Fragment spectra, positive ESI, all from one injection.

{"id": "F1", "charge": "1+", "pepmass": 466.2797, "mz_array": [89.060,99.044,133.086,135.080,161.096,179.107,211.169,223.133,267.160,311.186], "intensity_array": [85,37,62,493,37,1000,136,518,105,52], "annotation": ["","","","C9H11O+","","C11H15O2+","C13H23O2+","C13H19O3+","C15H23O4+","C17H27O5+"]}
Call: C25H40NO7+; most likely C25H36O7 as [M+NH4]+. No structure assigned. Elutes at 314 s.
Structure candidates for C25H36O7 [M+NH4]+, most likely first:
  CC(C)(c1ccc(OCCOCCO)cc1)c1ccc(OCCOCCOCCO)cc1 (in silico): 21%
  none of these: 79%

{"id": "F2", "charge": "1+", "pepmass": 227.1758, "mz_array": [83.086,100.112,113.964,117.138,131.974,139.087,149.096,167.070,209.165,227.176], "intensity_array": [41,1000,69,17,29,14,13,12,316,540], "annotation": ["C6H11+","C6H14N+","","","","","","","C12H21N2O+ (loss of H2O)","C12H23N2O2+ precursor"]}
Call: Composition C12H23N2O2+; not identified further. Elutes at 120 s.

{"id": "F3", "charge": "1+", "pepmass": 211.1697, "mz_array": [83.086,85.029,97.065,101.096,109.101,111.081,137.096,155.107,193.159,211.170], "intensity_array": [139,296,375,236,131,534,222,184,167,1000], "annotation": ["C6H11+","C4H5O2+","C6H9O+","C6H13O+","C8H13+","C7H11O+","C9H13O+ (loss of C4H10O)","C9H15O2+ (loss of C4H8)","C13H21O+ (loss of H2O)","C13H23O2+ precursor"]}
Call: Composition C13H23O2+; not identified further. Elutes at 349 s.

{"id": "F4", "charge": "1+", "pepmass": 175.1480, "mz_array": [81.070,91.054,93.070,95.086,105.070,119.086,131.086,133.101,147.117,175.148], "intensity_array": [140,143,87,127,167,300,100,314,277,1000], "annotation": ["C6H9+ (loss of C7H10)","C7H7+ (loss of C6H12)","C7H9+ (loss of C6H10)","C7H11+ (loss of C6H8)","C8H9+ (loss of C5H10)","C9H11+ (loss of C4H8)","C10H11+ (loss of C3H8)","","C11H15+ (loss of C2H4)","C13H19+ precursor"]}
Call: Composition C13H19+; not identified further. Elutes at 312 s.

{"id": "F5", "charge": "1+", "pepmass": 399.2507, "mz_array": [83.086,98.984,101.096,125.000,143.010,199.073,225.089,243.100,299.162,399.251], "intensity_array": [224,169,265,56,168,1000,24,33,403,77], "annotation": ["C6H11+","H4O4P+","C6H13O+ from *CCOCCCC","C2H6O4P+","C2H8O5P+","C6H16O5P+","C8H18O5P+","C8H20O6P+","C12H28O6P+ from *OP(=O)(OCCOCCCC)OCCOCCCC","C18H40O7P+ precursor"]}
Call: C18H39O7P, seen as [M+H]+. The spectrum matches Tri(butoxyethyl)phosphate, CCCCOCCOP(=O)(OCCOCCCC)OCCOCCCC (MSI level 2). Regioisomers cannot be ruled out by MS2. Elutes at 361 s.

{"id": "F6", "charge": "1+", "pepmass": 304.3001, "mz_array": [91.054,212.237,304.300], "intensity_array": [407,246,1000], "annotation": ["C7H7+","C14H30N+ (loss of C7H8)","C21H38N+ precursor"]}
Call: [M]+ of C21H38N: Benzododecinium, CCCCCCCCCCCC[N+](C)(C)Cc1ccccc1, or an isomer much like it. Elutes at 334 s.
Structure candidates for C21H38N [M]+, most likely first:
  Benzododecinium, CCCCCCCCCCCC[N+](C)(C)Cc1ccccc1: 97%
  none of these: 3%

{"id": "F7", "charge": "1+", "pepmass": 652.4126, "mz_array": [87.044,87.049,89.060,107.070,117.091,131.070,133.086,177.113,221.139,635.385], "intensity_array": [185,24,1000,25,32,31,604,151,44,58], "annotation": ["C4H7O2+","","C4H9O2+","","C6H13O2+","C6H11O3+","","C8H17O4+","C10H21O5+","C28H59O15+ (loss of NH3)"]}
Call: C28H58O15, [M+NH4]+: HO-PEG14-OH or an isomer (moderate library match). OCCOCCOCCOCCOCCOCCOCCOCCOCCOCCOCCOCCOCCOCCO. Elutes at 190 s.

{"id": "F8", "charge": "1+", "pepmass": 564.3597, "mz_array": [87.044,89.060,107.070,131.070,133.086,175.097,177.112,221.138,283.175,547.333], "intensity_array": [104,1000,20,52,695,22,209,32,20,109], "annotation": ["C4H7O2+","C4H9O2+ from *CCOCCO","","C6H11O3+","","C8H15O4+","C8H17O4+ from *CCOCCOCCOCCO","C10H21O5+ from *CCOCCOCCOCCOCCO","","C24H51O13+ (loss of NH3)"]}
Call: Level 2: dodecaethylene glycol | C24H50O13 | [M+NH4]+ | O(CCOCCOCCOCCOCCO)CCOCCOCCOCCOCCOCCOCCO. Elutes at 183 s.

{"id": "F9", "charge": "1+", "pepmass": 178.1227, "mz_array": [91.054,110.060,119.049,131.974,136.076,149.985,150.027,150.091,160.075,178.123], "intensity_array": [135,31,356,113,73,41,38,46,35,1000], "annotation": ["C7H7+ (loss of C4H9NO)","C6H8NO+ (loss of C5H8)","C8H7O+ (loss of C3H9N)","","C8H10NO+ (loss of C3H6)","","","C9H12NO+ (loss of C2H4)","","C11H16NO+ precursor"]}
Call: C11H16NO+; most likely C11H15NO as [M+H]+. No structure assigned. Elutes at 124 s.

{"id": "F10", "charge": "1+", "pepmass": 396.3328, "mz_array": [85.101,87.044,89.060,107.071,133.086,151.097,177.112,195.123,239.149,379.306], "intensity_array": [70,29,1000,26,700,74,98,80,784,83], "annotation": ["C6H13+","","C4H9O2+","","","C6H15O4+","C8H17O4+","C8H19O5+","C10H23O6+","C20H43O6+ (loss of NH3)"]}
Call: C20H46NO6+; most likely C20H42O6 as [M+NH4]+. No structure assigned. Likely class: Organooxygen compounds. Elutes at 360 s.
Structure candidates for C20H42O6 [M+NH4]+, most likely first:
  2-[2-[2-[2-(2-decoxyethoxy)ethoxy]ethoxy]ethoxy]ethanol, CCCCCCCCCCOCCOCCOCCOCCOCCO: 52%
  CCCCC(C)CCCCOCCOCCOCCOCCOCCO: 6%
  CCCCCCC(C)CCOCCOCCOCCOCCOCCO: 5%
  CC(C)CCCCCCCOCCOCCOCCOCCOCCO: 4%
  CCCCCC(C)CCCOCCOCCOCCOCCOCCO: 4%
  none of these: 29%

{"id": "F11", "charge": "1+", "pepmass": 255.1593, "mz_array": [95.086,109.101,137.096,139.075,149.133,151.148,167.143,191.143,195.138,255.160], "intensity_array": [47,161,77,125,112,113,84,45,1000,105], "annotation": ["C7H11+","C8H13+","C9H13O+","C8H11O2+","C11H17+","C11H19+","C11H19O+ (loss of C3H4O3)","C13H19O+ (loss of CH2O2 + H2O)","C12H19O2+ (loss of C2H4O2)","C14H23O4+ precursor"]}
Call: Composition C14H23O4+; not identified further. Elutes at 315 s.

{"id": "F12", "charge": "1+", "pepmass": 257.0995, "mz_array": [211.058,225.073,240.097,242.076,257.100], "intensity_array": [46,130,1000,13,765], "annotation": ["C14H11S+ (loss of C2H6O)","C15H13S+ (loss of CH4O)","C16H16S+•","","C16H17OS+ precursor"]}
Call: C16H17OS+; most likely C16H16OS as [M+H]+. No structure assigned. Elutes at 344 s.
Structure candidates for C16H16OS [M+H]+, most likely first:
  3-ethyl-8-methyl-6H-benzo[c]thiochromene 5-oxide, CCc1ccc2c(c1)S(=O)Cc1cc(C)ccc1-2: 4%
  2,9,9-trimethylthioxanthene 10-oxide, Cc1ccc2c(c1)C(C)(C)c1ccccc1S2=O: 3%
  CCc1ccc2c(c1)S(=O)c1cc(CC)ccc1-2 (in silico): 3%
  none of these: 90%

{"id": "F13", "charge": "1+", "pepmass": 316.2850, "mz_array": [81.070,83.086,88.076,95.086,97.101,106.086,109.101,245.227,263.237,316.286], "intensity_array": [541,665,754,544,533,1000,475,407,412,762], "annotation": ["C6H9+","C6H11+","","C7H11+","C7H13+","","C8H13+","C18H29+ (loss of H9NO3)","C18H31O+ (loss of 2 H2O + NH3)","C18H38NO3+ precursor"]}
Call: Composition C18H38NO3+; not identified further. Elutes at 329 s.

{"id": "F14", "charge": "1+", "pepmass": 294.2639, "mz_array": [83.086,85.101,89.060,107.070,127.148,133.086,151.097,171.138,215.201,277.238], "intensity_array": [10,192,1000,61,13,296,888,149,29,294], "annotation": ["","C6H13+","","C4H11O3+","","","C6H15O4+","","","C15H33O4+ (loss of NH3)"]}
Call: C15H36NO4+; most likely C15H32O4 as [M+NH4]+. No structure assigned. Elutes at 353 s.
Structure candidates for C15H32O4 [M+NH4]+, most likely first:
  2-[2-(2-nonoxyethoxy)ethoxy]ethanol, CCCCCCCCCOCCOCCOCCO: 45%
  2-[2-[2-(7-methyloctoxy)ethoxy]ethoxy]ethanol, CC(C)CCCCCCOCCOCCOCCO: 4%
  none of these: 51%

{"id": "F15", "charge": "1+", "pepmass": 226.1804, "mz_array": [81.070,83.086,95.086,97.101,107.086,121.101,163.148,180.175,208.170,226.180], "intensity_array": [229,219,203,145,165,153,348,643,130,1000], "annotation": ["C6H9+","C6H11+","C7H11+","C7H13+","C8H11+","C9H13+","C12H19+ (loss of CH5NO2)","C12H22N+ (loss of CH2O2)","C13H22NO+ (loss of H2O)","C13H24NO2+ precursor"]}
Call: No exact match. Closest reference: Brassylic acid, O=C(O)CCCCCCCCCCCC(=O)O ([M+H-H2O]+ 227.1642), shifted by -0.9840 (+HN -O). Ion formula C13H24NO2+. Likely change: O replaced by NH (such as acid to amide). The link is tentative. Elutes at 285 s.

{"id": "F16", "charge": "1+", "pepmass": 520.3334, "mz_array": [87.044,89.060,131.070,133.086,175.097,177.112,221.139,283.176,503.307,520.331], "intensity_array": [89,1000,33,689,22,193,34,21,143,17], "annotation": ["C4H7O2+","C4H9O2+ from *CCOCCO","C6H11O3+","","C8H15O4+","C8H17O4+ from *CCOCCOCCOCCO","C10H21O5+ from *CCOCCOCCOCCOCCO","","C22H47O12+ (loss of NH3)","C22H50NO12+ precursor"]}
Call: C22H46O12, seen as [M+NH4]+. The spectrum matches undecaethylene glycol, OCCOCCOCCOCCOCCOCCOCCOCCOCCOCCOCCO (MSI level 2). Elutes at 175 s.

{"id": "F17", "charge": "1+", "pepmass": 453.3441, "mz_array": [100.112,114.091,209.165,210.148,226.191,228.160,322.249,336.229,435.334,453.344], "intensity_array": [136,98,223,158,77,42,102,46,462,1000], "annotation": ["C6H14N+","C6H12NO+","C12H21N2O+","C12H20NO2+","C12H24N3O+","C12H22NO3+","C18H32N3O2+","C18H30N3O3+","C24H43N4O3+ (loss of H2O)","C24H45N4O4+ precursor"]}
Call: Composition C24H45N4O4+; not identified further. Elutes at 180 s.

{"id": "F18", "charge": "1+", "pepmass": 297.2423, "mz_array": [81.070,83.086,93.070,95.086,107.086,109.101,121.101,261.221,279.232,297.242], "intensity_array": [573,221,204,718,182,443,259,330,1000,193], "annotation": ["C6H9+","C6H11+","C7H9+","C7H11+","C8H11+","C8H13+","C9H13+","C18H29O+ (loss of 2 H2O)","C18H31O2+ (loss of H2O)","C18H33O3+ precursor"]}
Call: Composition C18H33O3+; not identified further. Elutes at 338 s.

{"id": "F19", "charge": "1+", "pepmass": 382.2806, "mz_array": [97.065,109.101,115.075,117.091,127.112,133.086,151.096,173.118,175.133,347.149], "intensity_array": [211,45,1000,227,92,47,27,33,55,41], "annotation": ["C6H9O+","C8H13+","C6H11O2+","C6H13O2+","C8H15O+","","","","C9H19O3+",""]}
Call: C18H40NO7+; most likely C18H36O7 as [M+NH4]+. No structure assigned. Elutes at 260 s.
Structure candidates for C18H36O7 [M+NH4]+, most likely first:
  CC(O)COC(C)COC(C)COC(C)COC(C)COCC1CO1 (in silico): 7%
  CC(O)COC(C)COCC(C)OCC(C)OCC1COC(C)(C)O1: 4%
  CC(=O)COCC(C)OCC(C)OCC(C)OCC(C)OCC(C)O (in silico): 3%
  none of these: 86%

{"id": "F20", "charge": "1+", "pepmass": 227.1758, "mz_array": [83.086,100.112,113.964,117.139,121.101,123.081,131.974,139.087,209.165,227.176], "intensity_array": [37,1000,66,19,11,12,22,16,319,561], "annotation": ["","C6H14N+","","","","","","","C12H21N2O+ (loss of H2O)","C12H23N2O2+ precursor"]}
Call: Composition C12H23N2O2+; not identified further. Elutes at 53 s.

{"id": "F21", "charge": "1+", "pepmass": 724.3393, "mz_array": [87.044,155.070,173.082,191.091,241.107,259.118,345.156,363.165,431.192,692.128], "intensity_array": [210,1000,172,55,147,210,163,48,58,40], "annotation": ["C4H7O2+","C8H11O3+","C8H13O4+","C8H15O5+","C12H17O5+","C12H19O6+","C16H25O8+","C16H27O9+","C20H31O10+",""]}
Call: C32H54NO17+; most likely C32H50O17 as [M+NH4]+. No structure assigned. Elutes at 329 s.
Structure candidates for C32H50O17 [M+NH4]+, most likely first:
  CC(O)CC(=O)OC(C)CC(=O)OC(C)CC(=O)OC(C)CC(=O)OC(C)CC(=O)OC(C)CC(=O)OC(C)CC(=O)OC(C)CC(=O)O (in silico): 24%
  none of these: 76%

{"id": "F22", "charge": "1+", "pepmass": 282.2791, "mz_array": [81.070,83.086,95.086,97.101,111.117,121.101,135.117,247.242,265.252,282.278], "intensity_array": [328,498,393,476,231,249,262,421,283,1000], "annotation": ["C6H9+","C6H11+","C7H11+","C7H13+","C8H15+","C9H13+","C10H15+","C18H31+ (loss of H2O + NH3)","C18H33O+ (loss of NH3)","C18H36NO+ precursor"]}
Call: Composition C18H36NO+; not identified further. May be an in-source fragment. Elutes at 357 s.

{"id": "F23", "charge": "1+", "pepmass": 233.1174, "mz_array": [111.044,119.049,121.029,149.060,171.139,173.096,192.139,205.122,215.107,233.118], "intensity_array": [31,35,159,1000,73,60,86,710,38,353], "annotation": ["","","C7H5O2+","C9H9O2+ (loss of C5H8O)","","C12H13O+ (loss of C2H4O2)","","C13H17O2+ (loss of CO)","","C14H17O3+ precursor"]}
Call: Composition C14H17O3+; not identified further. Elutes at 305 s.

{"id": "F24", "charge": "1+", "pepmass": 608.3862, "mz_array": [87.044,89.060,131.070,133.086,175.097,177.112,221.139,283.176,591.360,608.388], "intensity_array": [131,1000,43,684,26,181,28,21,87,18], "annotation": ["C4H7O2+","C4H9O2+","","","","C8H17O4+","C10H21O5+","","","C26H58NO14+ precursor"]}
Call: [M+NH4]+ of C26H54O14. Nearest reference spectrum HO-PEG13-OH, OCCOCCOCCOCCOCCOCCOCCOCCOCCOCCOCCOCCOCCO; the fit is partial, so an isomer is as likely. Elutes at 190 s.

{"id": "F25", "charge": "1+", "pepmass": 450.2702, "mz_array": [101.060,111.044,115.075,129.055,143.070,147.065,161.081,183.102,201.112,215.128], "intensity_array": [186,574,178,435,561,205,652,152,438,1000], "annotation": ["C5H9O2+","C6H7O2+","C6H11O2+","C6H9O3+","C7H11O3+","C6H11O4+","C7H13O4+","C10H15O3+","C10H17O4+","C11H19O4+"]}
Call: C21H40NO9+; most likely C21H36O9 as [M+NH4]+. No structure assigned. Elutes at 322 s.

{"id": "F26", "charge": "1+", "pepmass": 272.1858, "mz_array": [109.101,137.096,139.075,149.133,151.148,167.143,193.159,195.138,254.248,255.159], "intensity_array": [72,33,58,50,57,36,35,1000,138,603], "annotation": ["C8H13+","","C8H11O2+","C11H17+","C11H19+","","","C12H19O2+ (loss of C2H7NO2)","","C14H23O4+ (loss of NH3)"]}
Call: Composition C14H26NO4+; not identified further. Elutes at 317 s.

{"id": "F27", "charge": "1+", "pepmass": 251.1272, "mz_array": [121.028,123.080,149.060,177.091,192.138,205.122,233.117,233.155,251.127], "intensity_array": [117,17,984,19,20,946,1000,15,36], "annotation": ["C7H5O2+","","C9H9O2+","","","C13H17O2+ (loss of CH2O2)","C14H17O3+ (loss of H2O)","","C14H19O4+ precursor"]}
Call: Composition C14H19O4+; not identified further. May be an in-source fragment. Elutes at 310 s.

{"id": "F28", "charge": "1+", "pepmass": 211.1699, "mz_array": [81.070,83.086,95.086,97.101,109.101,119.086,133.101,151.148,175.148,193.159], "intensity_array": [476,290,1000,208,581,319,392,190,741,422], "annotation": ["C6H9+","C6H11+","C7H11+","C7H13+","C8H13+","","","C11H19+ (loss of C2H4O2)","C13H19+ (loss of 2 H2O)","C13H21O+ (loss of H2O)"]}
Call: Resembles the [M+H-H2O]+ spectrum of 3-hydroxylauric acid (CCCCCCCCCC(O)CC(=O)O, m/z 199.1693); the precursor differs by +C. Ion formula C13H23O2+. The formula is firmer than the structure. Elutes at 311 s.

{"id": "F29", "charge": "1+", "pepmass": 440.3590, "mz_array": [85.101,87.044,89.060,133.086,149.023,177.112,195.122,239.149,283.175,423.332], "intensity_array": [142,47,1000,564,47,172,40,46,379,137], "annotation": ["C6H13+","C4H7O2+","C4H9O2+","","","C8H17O4+","","C10H23O6+","C12H27O7+","C22H47O7+ (loss of NH3)"]}
Call: C22H50NO7+; most likely C22H46O7 as [M+NH4]+. No structure assigned. Elutes at 360 s.
Structure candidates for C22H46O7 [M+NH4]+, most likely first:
  CCCCCCCCCCOCCOCCOCCOCCOCCOCCO: 45%
  CC(C)CCCCCCCOCCOCCOCCOCCOCCOCCO: 6%
  none of these: 49%

{"id": "F30", "charge": "1+", "pepmass": 484.3864, "mz_array": [89.060,97.101,101.060,111.117,133.086,151.097,177.112,195.123,239.150,283.175], "intensity_array": [1000,160,130,122,649,247,190,295,149,739], "annotation": ["C4H9O2+","C7H13+","C5H9O2+","C8H15+","","C6H15O4+","C8H17O4+","C8H19O5+","C10H23O6+","C12H27O7+"]}
Call: C24H54NO8+; most likely C24H50O8 as [M+NH4]+. No structure assigned. Elutes at 330 s.
Structure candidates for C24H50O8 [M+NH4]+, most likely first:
  OCCCCCCCCCCCCOCCOCCOCCOCCOCCOCCO: 26%
  CCCCCCCCCCC(O)COCCOCCOCCOCCOCCOCCO: 6%
  none of these: 68%

{"id": "F31", "charge": "1+", "pepmass": 228.1960, "mz_array": [81.070,83.086,95.086,97.101,109.101,119.086,133.101,175.148,193.159,228.197], "intensity_array": [413,372,1000,260,649,182,220,721,312,144], "annotation": ["C6H9+","C6H11+","C7H11+","C7H13+","C8H13+","C9H11+","","C13H19+ (loss of 2 H2O + NH3)","C13H21O+ (loss of H2O + NH3)","C13H26NO2+ precursor"]}
Call: Composition C13H26NO2+; not identified further. Likely class: Fatty Acyls. Elutes at 311 s.

{"id": "F32", "charge": "1+", "pepmass": 580.2964, "mz_array": [87.044,155.070,173.081,241.107,259.118,277.129,345.154,363.165,431.193,580.300], "intensity_array": [255,1000,204,152,375,130,248,157,84,165], "annotation": ["C4H7O2+","C8H11O3+","C8H13O4+","C12H17O5+","C12H19O6+","C12H21O7+","C16H25O8+","C16H27O9+","C20H31O10+","C26H46NO13+ precursor"]}
Call: C26H46NO13+; most likely C26H42O13 as [M+NH4]+. No structure assigned. Likely class: Carboxylic acids and derivatives. Elutes at 308 s.
Structure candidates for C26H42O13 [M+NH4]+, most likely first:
  CCOC(=O)CC(C)OC(=O)CC(C)OC(=O)CC(C)OC(=O)CC(C)OC(=O)CC(C)OC(=O)CC(C)O (in silico): 13%
  none of these: 87%

{"id": "F33", "charge": "1+", "pepmass": 330.2645, "mz_array": [81.070,95.086,107.086,109.101,121.101,123.117,231.211,257.099,277.216,295.227], "intensity_array": [240,353,118,240,149,144,108,136,345,1000], "annotation": ["C6H9+","C7H11+","C8H11+","C8H13+","C9H13+","C9H15+","C17H27+ (loss of CH9NO4)","","C18H29O2+ (loss of 2 H2O + NH3)","C18H31O3+ (loss of H2O + NH3)"]}
Call: C18H36NO4+; most likely C18H32O4 as [M+NH4]+. No structure assigned. Elutes at 347 s.

{"id": "F34", "charge": "1+", "pepmass": 332.3313, "mz_array": [83.086,91.054,95.086,109.101,119.086,121.101,135.117,191.180,240.269,332.331], "intensity_array": [6,407,11,7,12,7,23,7,247,1000], "annotation": ["","C7H7+","","","","","C10H15+","","C16H34N+ (loss of C7H8)","C23H42N+ precursor"]}
Call: Composition C23H42N+; not identified further. Likely class: Benzene and substituted derivatives. Elutes at 343 s.

{"id": "F35", "charge": "1+", "pepmass": 244.1909, "mz_array": [81.070,83.086,95.086,121.101,163.148,180.175,181.159,198.185,208.170,226.180], "intensity_array": [83,68,67,52,153,277,61,52,86,1000], "annotation": ["C6H9+","C6H11+","C7H11+","C9H13+","C12H19+ (loss of CH7NO3)","C12H22N+ (loss of CH2O2 + H2O)","C12H21O+ (loss of CH5NO2)","C12H24NO+ (loss of CH2O2)","C13H22NO+ (loss of 2 H2O)","C13H24NO2+ (loss of H2O)"]}
Call: C13H26NO3+; most likely C13H25NO3 as [M+H]+. No structure assigned. Elutes at 284 s.
Structure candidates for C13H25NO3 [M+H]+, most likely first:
  13-amino-13-oxotridecanoic acid, NC(=O)CCCCCCCCCCCC(=O)O (in silico): 21%
  none of these: 79%

{"id": "F36", "charge": "1+", "pepmass": 440.3223, "mz_array": [81.070,89.060,97.065,115.075,117.091,123.117,133.086,141.127,175.133,283.176], "intensity_array": [109,199,196,1000,524,292,166,606,191,106], "annotation": ["C6H9+","C4H9O2+","C6H9O+","C6H11O2+","C6H13O2+","C9H15+","","C9H17O+","C9H19O3+","C12H27O7+"]}
Call: Composition C21H46NO8+; not identified further. Another ion of the same compound would help confirm this. Elutes at 287 s.

{"id": "F37", "charge": "1+", "pepmass": 494.2601, "mz_array": [87.044,155.070,173.081,191.091,241.108,259.118,277.129,345.154,363.166,494.262], "intensity_array": [438,1000,333,246,143,644,356,207,238,292], "annotation": ["C4H7O2+","C8H11O3+","C8H13O4+","C8H15O5+","C12H17O5+","C12H19O6+","C12H21O7+","C16H25O8+","C16H27O9+","C22H40NO11+ precursor"]}
Call: C22H40NO11+; most likely C22H36O11 as [M+NH4]+. No structure assigned. Elutes at 284 s.
Structure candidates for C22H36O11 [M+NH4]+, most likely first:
  CCOC(=O)CC(C)OC(=O)CC(C)OC(=O)CC(C)OC(=O)CC(C)OC(=O)CC(C)O (in silico): 13%
  none of these: 87%

{"id": "F38", "charge": "1+", "pepmass": 302.2332, "mz_array": [81.070,85.065,95.049,95.086,113.060,131.070,137.133,240.097,257.099,285.206], "intensity_array": [304,485,256,315,1000,685,145,385,959,204], "annotation": ["C6H9+","C5H9O+","C6H7O+","C7H11+","C6H9O2+","C6H11O3+","C10H17+","","","C16H29O4+ (loss of NH3)"]}
Call: C16H32NO4+; most likely C16H28O4 as [M+NH4]+. No structure assigned. Elutes at 346 s.

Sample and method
Mass spectrometer: Q Exactive
Study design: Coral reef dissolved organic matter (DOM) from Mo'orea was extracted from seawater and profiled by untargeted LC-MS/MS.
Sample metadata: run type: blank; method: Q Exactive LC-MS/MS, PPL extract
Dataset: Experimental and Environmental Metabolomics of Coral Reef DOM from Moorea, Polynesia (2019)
